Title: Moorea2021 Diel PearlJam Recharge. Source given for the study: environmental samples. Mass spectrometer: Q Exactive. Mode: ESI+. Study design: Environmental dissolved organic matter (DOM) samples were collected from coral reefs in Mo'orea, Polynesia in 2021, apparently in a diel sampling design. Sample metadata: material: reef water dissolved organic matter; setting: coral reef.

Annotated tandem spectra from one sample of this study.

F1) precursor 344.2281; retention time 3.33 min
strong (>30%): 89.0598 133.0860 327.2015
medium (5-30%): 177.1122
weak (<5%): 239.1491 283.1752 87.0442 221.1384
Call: heptaethylene glycol, OCCOCCOCCOCCOCCOCCOCCO; C14H30O8, [M+NH4]+. No standard was run. Confidence 0.96.
Fragment ions: 89.0598 C4H9O2+ (*CCOCCO) | 133.0860 C6H13O3+ (*CCOCCOCCO) | 177.1122 C8H17O4+ (*CCOCCOCCOCCO) | 327.2015 C14H31O8+ loss of NH3
Possible structures for C14H30O8 [M+NH4]+ (probability): heptaethylene glycol, OCCOCCOCCOCCOCCOCCOCCO 0.96 | other 0.04

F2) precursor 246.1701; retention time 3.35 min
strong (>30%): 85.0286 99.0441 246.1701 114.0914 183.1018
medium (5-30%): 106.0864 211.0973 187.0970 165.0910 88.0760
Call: The ion is C12H24NO4+. Confidence 1.00.
Fragment ions: 85.0286 C4H5O2+ loss of C8H19NO2 | 99.0441 C5H7O2+ loss of C7H17NO2 | 165.0910 C10H13O2+ loss of C2H11NO2 | 183.1018 C10H15O3+ loss of C2H9NO | 187.0970 C9H15O4+ loss of C3H9N | 246.1701 C12H24NO4+ precursor

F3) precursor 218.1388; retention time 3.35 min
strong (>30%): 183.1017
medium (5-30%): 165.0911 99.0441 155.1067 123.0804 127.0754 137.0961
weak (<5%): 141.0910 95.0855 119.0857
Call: Ion C10H20NO4+, likely [M+NH4]+ of C10H16O4; structure open. Confidence 0.99.
Fragment ions: 99.0441 C5H7O2+ loss of C5H13NO2 | 123.0804 C8H11O+ loss of C2H9NO3 | 127.0754 C7H11O2+ loss of C3H9NO2 | 137.0961 C9H13O+ loss of CH7NO3 | 141.0910 C8H13O2+ loss of C2H7NO2 | 155.1067 C9H15O2+ loss of CH5NO2 | 165.0911 C10H13O2+ loss of 2 H2O + NH3 | 183.1017 C10H15O3+ loss of H2O + NH3
Possible structures for C10H16O4 [M+NH4]+ (probability): 6,9-dioxo-decanoic acid, CC(=O)CCC(=O)CCCCC(=O)O 0.22 | other 0.78
